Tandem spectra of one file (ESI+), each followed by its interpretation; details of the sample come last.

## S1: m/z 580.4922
vs > 60 %: 209.1173 [C12H17O3+], 237.1122 [C13H17O4+] | m 5–25 %: 153.0547 [C8H9O3+], 181.0496 [C9H9O4+], 191.1066 [C12H15O2+], 293.1743 [C17H25O4+], 507.4046 [C31H55O5+ (C4H11N lost)], 563.4675 [C35H63O5+ (NH3 lost)], 580.5002 [C35H66NO5+ (precursor)] | w ≤ 5 %: 111.0441, 181.1224, 219.1017, 265.1793, 447.3481
Call: Likely formula C35H62O5 ([M+NH4]+, ion C35H66NO5+). Observed at 7.5 min.

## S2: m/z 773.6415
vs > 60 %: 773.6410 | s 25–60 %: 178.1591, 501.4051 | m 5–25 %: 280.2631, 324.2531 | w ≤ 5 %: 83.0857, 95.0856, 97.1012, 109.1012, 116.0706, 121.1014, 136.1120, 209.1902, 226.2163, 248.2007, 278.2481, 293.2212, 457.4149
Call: No confident match or formula. Observed at 7.5 min.

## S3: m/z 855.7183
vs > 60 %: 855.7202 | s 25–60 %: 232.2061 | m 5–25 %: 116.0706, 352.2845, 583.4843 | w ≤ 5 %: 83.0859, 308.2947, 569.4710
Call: No annotation. Observed at 7.5 min.

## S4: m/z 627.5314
vs > 60 %: 115.0867 [C5H11N2O+] | s 25–60 %: 627.5310 [C36H71N2O6+ (precursor)] | m 5–25 %: 116.0707 [C5H10NO2+], 319.2741 [C20H35N2O+], 323.2691 [C19H35N2O2+], 337.2848 [C20H37N2O2+], 338.2686 [C20H36NO3+], 355.2957 [C20H39N2O3+] | w ≤ 5 %: 97.0761, 133.0971, 141.0658, 159.0766, 341.2802, 351.3007
Call: Likely formula C36H70N2O6 ([M+H]+, ion C36H71N2O6+). Class: Carboxylic acids and derivatives. Observed at 7.6 min.

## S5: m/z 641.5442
vs > 60 %: 115.0867 [C5H11N2O+] | s 25–60 %: 351.3010 [C21H39N2O2+] | m 5–25 %: 116.0707 [C5H10NO2+], 333.2903 [C21H37N2O+], 352.2844 [C21H38NO3+], 369.3115 [C21H41N2O3+] | w ≤ 5 %: 97.0760, 133.0971, 141.0658, 159.0768, 305.2932, 337.2851
Call: Likely formula C37H72N2O6 ([M+H]+, ion C37H73N2O6+). Class: Carboxylic acids and derivatives. Observed at 7.6 min.
Ranked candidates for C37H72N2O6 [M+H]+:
- 12% CCCCCCCCCCCCCC(O)CC(=O)OC(CCCCCCCCCCCCC)CC(=O)NC(CCCN)C(=O)O (in silico)
- 5% CC(C)CCCCCCCCCCC(O)CC(=O)OC(CCCCCCCCCCC(C)C)CC(=O)NC(CCCN)C(=O)O (in silico)
- 83% none of these

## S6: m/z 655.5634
vs > 60 %: 115.0867 [C5H11N2O+] | s 25–60 %: 655.5622 [C38H75N2O6+ (precursor)] | m 5–25 %: 116.0706 [C5H10NO2+], 351.3011 [C21H39N2O2+], 365.3165 [C22H41N2O2+], 366.3003 [C22H40NO3+], 383.3266 [C22H43N2O3+] | w ≤ 5 %: 81.0701, 95.0855, 121.1014, 133.0967, 141.0659, 159.0764, 333.2893, 347.3056, 352.2849, 369.3122 [C21H41N2O3+]
Call: Likely formula C38H74N2O6 ([M+H]+, ion C38H75N2O6+). Class: Carboxylic acids and derivatives. Observed at 7.6 min.
Ranked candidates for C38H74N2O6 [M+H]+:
- 9% CC(C)CCCCCCCCCCCC(CC(=O)NC(CCCN)C(=O)O)OC(=O)CC(O)CCCCCCCCCCC(C)C (in silico)
- 3% CC(C)CCCCCCCCCCCC(O)CC(=O)NC(CCCNC(=O)CC(O)CCCCCCCCCCC(C)C)C(=O)O (in silico)
- 88% none of these

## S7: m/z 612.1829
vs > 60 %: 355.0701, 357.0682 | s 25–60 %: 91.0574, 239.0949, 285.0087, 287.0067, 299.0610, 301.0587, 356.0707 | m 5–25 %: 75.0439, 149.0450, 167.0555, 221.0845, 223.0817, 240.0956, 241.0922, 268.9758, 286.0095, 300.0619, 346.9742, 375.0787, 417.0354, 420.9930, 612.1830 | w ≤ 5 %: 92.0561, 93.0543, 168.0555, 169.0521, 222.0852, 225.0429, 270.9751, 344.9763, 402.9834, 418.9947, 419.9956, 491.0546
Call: No annotation. Observed at 7.5 min.

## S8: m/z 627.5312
vs > 60 %: 115.0866 [C5H11N2O+] | s 25–60 %: 627.5303 [C36H71N2O6+ (precursor)] | m 5–25 %: 116.0706 [C5H10NO2+], 319.2740 [C20H35N2O+], 323.2691 [C19H35N2O2+], 337.2847 [C20H37N2O2+], 338.2686 [C20H36NO3+], 355.2958 [C20H39N2O3+] | w ≤ 5 %: 133.0970, 141.0658, 159.0766, 324.2533, 341.2805, 351.3011
Call: Likely formula C36H70N2O6 ([M+H]+, ion C36H71N2O6+). Class: Carboxylic acids and derivatives. Observed at 7.5 min.

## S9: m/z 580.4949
vs > 60 %: 209.1173 [C12H17O3+], 237.1122 [C13H17O4+] | m 5–25 %: 153.0548 [C8H9O3+], 181.0495 [C9H9O4+], 191.1067 [C12H15O2+], 293.1743 [C17H25O4+], 507.4046 [C31H55O5+ (C4H11N lost)], 563.4671 [C35H63O5+ (NH3 lost)], 580.4995 [C35H66NO5+ (precursor)] | w ≤ 5 %: 111.0441, 181.1222, 219.1017, 265.1795, 447.3469
Call: Likely formula C35H62O5 ([M+NH4]+, ion C35H66NO5+). Observed at 7.5 min.

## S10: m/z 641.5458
vs > 60 %: 115.0867 [C5H11N2O+] | m 5–25 %: 116.0706 [C5H10NO2+], 333.2907 [C21H37N2O+], 351.3008 [C21H39N2O2+], 352.2836 [C21H38NO3+], 369.3115 [C21H41N2O3+] | w ≤ 5 %: 97.0760, 97.1014, 133.0970, 159.0764
Call: Likely formula C37H72N2O6 ([M+H]+, ion C37H73N2O6+). Class: Carboxylic acids and derivatives. Observed at 7.4 min.
Ranked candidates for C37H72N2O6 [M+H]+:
- 12% CCCCCCCCCCCCCC(O)CC(=O)OC(CCCCCCCCCCCCC)CC(=O)NC(CCCN)C(=O)O (in silico)
- 5% CC(C)CCCCCCCCCCC(O)CC(=O)OC(CCCCCCCCCCC(C)C)CC(=O)NC(CCCN)C(=O)O (in silico)
- 83% none of these

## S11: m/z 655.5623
vs > 60 %: 115.0866 [C5H11N2O+] | s 25–60 %: 655.5623 [C38H75N2O6+ (precursor)] | m 5–25 %: 116.0707 [C5H10NO2+], 351.3009 [C21H39N2O2+], 365.3165 [C22H41N2O2+], 366.3003 [C22H40NO3+], 369.3116 [C21H41N2O3+], 383.3268 [C22H43N2O3+] | w ≤ 5 %: 133.0972, 141.0659, 159.0765, 333.2904, 347.3058 [C22H39N2O+], 352.2842 [C21H38NO3+]
Call: Likely formula C38H74N2O6 ([M+H]+, ion C38H75N2O6+). Class: Carboxylic acids and derivatives. Observed at 7.5 min.
Ranked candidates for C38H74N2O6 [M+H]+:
- 9% CC(C)CCCCCCCCCCCC(CC(=O)NC(CCCN)C(=O)O)OC(=O)CC(O)CCCCCCCCCCC(C)C (in silico)
- 3% CC(C)CCCCCCCCCCCC(O)CC(=O)NC(CCCNC(=O)CC(O)CCCCCCCCCCC(C)C)C(=O)O (in silico)
- 88% none of these

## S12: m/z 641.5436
vs > 60 %: 115.0867 [C5H11N2O+] | s 25–60 %: 351.3008 [C21H39N2O2+] | m 5–25 %: 116.0706 [C5H10NO2+], 333.2897 [C21H37N2O+], 352.2842 [C21H38NO3+], 369.3113 [C21H41N2O3+] | w ≤ 5 %: 83.0859, 133.0970, 141.0660, 159.0765, 273.1451, 305.2940, 337.2848
Call: Likely formula C37H72N2O6 ([M+H]+, ion C37H73N2O6+). Class: Carboxylic acids and derivatives. Observed at 7.5 min.
Ranked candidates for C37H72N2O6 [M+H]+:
- 12% CCCCCCCCCCCCCC(O)CC(=O)OC(CCCCCCCCCCCCC)CC(=O)NC(CCCN)C(=O)O (in silico)
- 5% CC(C)CCCCCCCCCCC(O)CC(=O)OC(CCCCCCCCCCC(C)C)CC(=O)NC(CCCN)C(=O)O (in silico)
- 83% none of these

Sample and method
Organism: Amycolatopsis
Acquired on: Q-Exactive
Preparation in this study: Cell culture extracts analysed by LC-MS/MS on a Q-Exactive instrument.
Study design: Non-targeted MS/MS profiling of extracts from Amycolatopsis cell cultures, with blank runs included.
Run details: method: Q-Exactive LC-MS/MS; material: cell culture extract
Project: Amycolatopsis Extracts
MassIVE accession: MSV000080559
